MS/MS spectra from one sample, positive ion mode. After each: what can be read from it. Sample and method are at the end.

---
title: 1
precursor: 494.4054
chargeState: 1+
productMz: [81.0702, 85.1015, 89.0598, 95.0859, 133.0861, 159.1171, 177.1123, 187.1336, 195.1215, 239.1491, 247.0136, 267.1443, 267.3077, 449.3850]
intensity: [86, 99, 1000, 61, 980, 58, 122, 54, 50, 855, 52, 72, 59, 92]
C26H56NO7+; most likely C26H52O7 as [M+NH4]+. No structure assigned. Estimated probability 0.94. RT 11.7 min.
Fragment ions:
- m/z 449.3850 C25H53O6+
- m/z 267.1443 C11H23O7+
- m/z 239.1491 C10H23O6+
- m/z 187.1336 C10H19O3+
- m/z 159.1171 C12H15+
- m/z 95.0859 C7H11+
- m/z 85.1015 C6H13+
- m/z 81.0702 C6H9+

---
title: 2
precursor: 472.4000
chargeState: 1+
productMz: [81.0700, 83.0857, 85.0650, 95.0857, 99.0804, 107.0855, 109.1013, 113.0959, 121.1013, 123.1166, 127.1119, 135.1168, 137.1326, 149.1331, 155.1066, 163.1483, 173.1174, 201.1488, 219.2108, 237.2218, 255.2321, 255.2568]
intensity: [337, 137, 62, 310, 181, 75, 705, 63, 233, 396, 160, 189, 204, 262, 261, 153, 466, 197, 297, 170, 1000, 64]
Composition C27H54NO5+; not identified further. Estimated probability 0.91. RT 11.6 min.
Fragment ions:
- m/z 255.2321 C16H31O2+
- m/z 237.2218 C16H29O+
- m/z 219.2108 C16H27+
- m/z 201.1488 C11H21O3+
- m/z 173.1174 C9H17O3+
- m/z 163.1483 C12H19+
- m/z 155.1066 C9H15O2+
- m/z 149.1331 C11H17+
- m/z 137.1326 C10H17+
- m/z 135.1168 C10H15+
- m/z 127.1119 C8H15O+
- m/z 123.1166 C9H15+
- m/z 121.1013 C9H13+
- m/z 113.0959 C7H13O+
- m/z 109.1013 C8H13+
- m/z 107.0855 C8H11+
- m/z 99.0804 C6H11O+
- m/z 95.0857 C7H11+
- m/z 85.0650 C5H9O+
- m/z 83.0857 C6H11+
- m/z 81.0700 C6H9+

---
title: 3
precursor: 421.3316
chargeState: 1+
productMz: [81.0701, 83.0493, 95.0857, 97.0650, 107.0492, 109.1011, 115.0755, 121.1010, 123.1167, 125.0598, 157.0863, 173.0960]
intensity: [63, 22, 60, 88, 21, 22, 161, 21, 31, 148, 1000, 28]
Composition C26H45O4+; not identified further. Estimated probability 0.95. RT 11.7 min.
Fragment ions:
- m/z 157.0863 C8H13O3+
- m/z 125.0598 C7H9O2+
- m/z 115.0755 C6H11O2+
- m/z 97.0650 C6H9O+
- m/z 95.0857 C7H11+
- m/z 81.0701 C6H9+

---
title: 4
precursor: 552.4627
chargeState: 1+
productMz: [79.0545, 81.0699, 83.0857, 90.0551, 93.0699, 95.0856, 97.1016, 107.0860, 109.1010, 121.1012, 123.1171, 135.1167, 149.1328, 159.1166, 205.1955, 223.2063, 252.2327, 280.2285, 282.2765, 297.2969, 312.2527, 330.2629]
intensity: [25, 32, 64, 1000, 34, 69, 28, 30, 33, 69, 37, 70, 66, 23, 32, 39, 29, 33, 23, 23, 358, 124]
Composition C33H62NO5+; not identified further. Likely class: Carboxylic acids and derivatives. Estimated probability 0.99. RT 11.7 min.
Fragment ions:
- m/z 330.2629 C18H36NO4+
- m/z 312.2527 C18H34NO3+
- m/z 149.1328 C11H17+
- m/z 135.1167 C10H15+
- m/z 121.1012 C9H13+
- m/z 95.0856 C7H11+
- m/z 90.0551 C3H8NO2+
- m/z 83.0857 C6H11+

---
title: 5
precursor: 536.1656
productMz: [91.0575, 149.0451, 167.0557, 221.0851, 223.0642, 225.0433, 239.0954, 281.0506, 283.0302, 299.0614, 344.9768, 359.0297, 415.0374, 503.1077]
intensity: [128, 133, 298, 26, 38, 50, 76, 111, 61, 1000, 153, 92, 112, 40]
No confident match or formula. RT 11.7 min.

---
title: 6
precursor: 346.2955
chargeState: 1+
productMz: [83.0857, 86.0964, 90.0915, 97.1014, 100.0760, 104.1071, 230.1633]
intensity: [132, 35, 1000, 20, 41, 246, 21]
Composition C19H40NO4+; not identified further. Estimated probability 0.94. RT 11.6 min.
Fragment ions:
- m/z 104.1071 C5H14NO+
- m/z 100.0760 C5H10NO+
- m/z 90.0915 C4H12NO+
- m/z 83.0857 C6H11+

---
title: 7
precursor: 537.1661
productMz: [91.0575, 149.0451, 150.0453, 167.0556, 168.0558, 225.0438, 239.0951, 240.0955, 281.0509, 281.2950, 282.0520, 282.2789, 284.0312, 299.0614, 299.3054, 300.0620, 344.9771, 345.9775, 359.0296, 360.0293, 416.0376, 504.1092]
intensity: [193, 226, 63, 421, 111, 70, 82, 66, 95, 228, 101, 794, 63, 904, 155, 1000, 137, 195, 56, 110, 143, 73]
Not annotated. RT 11.7 min.

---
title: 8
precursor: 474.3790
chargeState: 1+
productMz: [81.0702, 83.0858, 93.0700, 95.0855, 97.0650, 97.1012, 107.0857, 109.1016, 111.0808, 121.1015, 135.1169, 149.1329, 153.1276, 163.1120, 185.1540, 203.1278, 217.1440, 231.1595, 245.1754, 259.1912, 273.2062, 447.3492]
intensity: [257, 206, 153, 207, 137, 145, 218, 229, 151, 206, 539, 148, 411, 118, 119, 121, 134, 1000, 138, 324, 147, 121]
C26H52NO6+; most likely C26H48O6 as [M+NH4]+. No structure assigned. Likely class: Fatty Acyls. Estimated probability 0.98. RT 11.6 min.
Fragment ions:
- m/z 273.2062 C15H29O4+
- m/z 259.1912 C14H27O4+
- m/z 245.1754 C13H25O4+
- m/z 231.1595 C12H23O4+
- m/z 217.1440 C11H21O4+
- m/z 203.1278 C10H19O4+
- m/z 185.1540 C11H21O2+
- m/z 163.1120 C11H15O+
- m/z 153.1276 C10H17O+
- m/z 149.1329 C11H17+
- m/z 135.1169 C10H15+
- m/z 121.1015 C9H13+
- m/z 111.0808 C7H11O+
- m/z 109.1016 C8H13+
- m/z 107.0857 C8H11+
- m/z 97.1012 C7H13+
- m/z 97.0650 C6H9O+
- m/z 95.0855 C7H11+
- m/z 93.0700 C7H9+
- m/z 83.0858 C6H11+
- m/z 81.0702 C6H9+

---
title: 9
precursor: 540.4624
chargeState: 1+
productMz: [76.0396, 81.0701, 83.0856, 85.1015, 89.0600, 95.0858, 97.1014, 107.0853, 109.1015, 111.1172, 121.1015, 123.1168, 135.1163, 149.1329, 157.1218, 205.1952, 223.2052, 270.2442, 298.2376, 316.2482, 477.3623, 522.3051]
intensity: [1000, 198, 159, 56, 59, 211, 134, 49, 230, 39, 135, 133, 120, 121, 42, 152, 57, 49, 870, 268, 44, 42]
Composition C32H62NO5+; not identified further. Likely class: Carboxylic acids and derivatives. Estimated probability 1.00. RT 11.6 min.
Fragment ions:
- m/z 316.2482 C17H34NO4+
- m/z 298.2376 C17H32NO3+
- m/z 270.2442 C16H32NO2+
- m/z 223.2052 C15H27O+
- m/z 205.1952 C15H25+
- m/z 157.1218 C9H17O2+
- m/z 149.1329 C11H17+
- m/z 135.1163 C10H15+
- m/z 123.1168 C9H15+
- m/z 121.1015 C9H13+
- m/z 109.1015 C8H13+
- m/z 107.0853 C8H11+
- m/z 97.1014 C7H13+
- m/z 95.0858 C7H11+
- m/z 85.1015 C6H13+
- m/z 83.0856 C6H11+
- m/z 81.0701 C6H9+
- m/z 76.0396 C2H6NO2+

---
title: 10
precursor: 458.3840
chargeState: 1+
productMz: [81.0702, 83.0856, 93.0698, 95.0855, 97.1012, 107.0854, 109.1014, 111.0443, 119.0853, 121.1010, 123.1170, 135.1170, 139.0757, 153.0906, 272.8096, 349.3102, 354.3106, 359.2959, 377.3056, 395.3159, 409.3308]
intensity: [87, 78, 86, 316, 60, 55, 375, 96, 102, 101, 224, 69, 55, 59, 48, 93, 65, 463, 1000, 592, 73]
Composition C26H52NO5+; not identified further. Estimated probability 1.00. RT 11.8 min.
Fragment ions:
- m/z 409.3308 C25H45O4+
- m/z 395.3159 C24H43O4+
- m/z 377.3056 C24H41O3+
- m/z 359.2959 C24H39O2+
- m/z 349.3102 C23H41O2+
- m/z 153.0906 C9H13O2+
- m/z 139.0757 C8H11O2+
- m/z 135.1170 C10H15+
- m/z 123.1170 C9H15+
- m/z 121.1010 C9H13+
- m/z 119.0853 C9H11+
- m/z 111.0443 C6H7O2+
- m/z 109.1014 C8H13+
- m/z 107.0854 C8H11+
- m/z 97.1012 C7H13+
- m/z 95.0855 C7H11+
- m/z 93.0698 C7H9+
- m/z 83.0856 C6H11+
- m/z 81.0702 C6H9+

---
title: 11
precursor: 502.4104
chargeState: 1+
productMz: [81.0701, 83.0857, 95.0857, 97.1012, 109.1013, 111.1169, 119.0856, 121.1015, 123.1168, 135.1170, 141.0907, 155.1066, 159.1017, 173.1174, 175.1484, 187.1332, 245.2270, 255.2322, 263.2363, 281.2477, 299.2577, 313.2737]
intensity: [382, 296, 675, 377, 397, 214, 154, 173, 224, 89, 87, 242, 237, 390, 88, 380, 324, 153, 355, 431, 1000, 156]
C28H56NO6+; most likely C28H52O6 as [M+NH4]+. No structure assigned. Estimated probability 0.94. RT 11.7 min.
Fragment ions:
- m/z 313.2737 C19H37O3+
- m/z 299.2577 C18H35O3+
- m/z 281.2477 C18H33O2+
- m/z 263.2363 C18H31O+
- m/z 255.2322 C16H31O2+
- m/z 245.2270 C18H29+
- m/z 187.1332 C10H19O3+
- m/z 175.1484 C13H19+
- m/z 173.1174 C9H17O3+
- m/z 159.1017 C8H15O3+
- m/z 155.1066 C9H15O2+
- m/z 141.0907 C8H13O2+
- m/z 135.1170 C10H15+
- m/z 123.1168 C9H15+
- m/z 121.1015 C9H13+
- m/z 119.0856 C9H11+
- m/z 111.1169 C8H15+
- m/z 109.1013 C8H13+
- m/z 97.1012 C7H13+
- m/z 95.0857 C7H11+
- m/z 83.0857 C6H11+
- m/z 81.0701 C6H9+

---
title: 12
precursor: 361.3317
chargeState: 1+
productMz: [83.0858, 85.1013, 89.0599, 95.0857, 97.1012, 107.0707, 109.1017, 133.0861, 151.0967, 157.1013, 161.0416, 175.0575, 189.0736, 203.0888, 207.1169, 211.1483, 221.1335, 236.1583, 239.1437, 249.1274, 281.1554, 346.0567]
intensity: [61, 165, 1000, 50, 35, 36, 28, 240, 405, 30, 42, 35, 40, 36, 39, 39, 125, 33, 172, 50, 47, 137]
C21H45O4+; most likely C21H44O4 as [M+H]+. No structure assigned. Likely class: Organooxygen compounds. Estimated probability 0.95. RT 11.6 min.
Candidates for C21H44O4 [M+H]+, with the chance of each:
- 2-[2-(2-pentadecoxyethoxy)ethoxy]ethanol, CCCCCCCCCCCCCCCOCCOCCOCCO, p=47%
- none of these, p=53%
Fragment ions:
- m/z 151.0967 C6H15O4+
- m/z 95.0857 C7H11+
- m/z 85.1013 C6H13+
- m/z 83.0858 C6H11+

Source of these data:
Source given for the study: environmental samples
MS platform: Q-Exactive
Preparation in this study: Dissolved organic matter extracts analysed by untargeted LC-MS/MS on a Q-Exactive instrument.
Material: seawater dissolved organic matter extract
Method: Q-Exactive LC-MS/MS
Data set: DOM Scripps Pier - 02162016
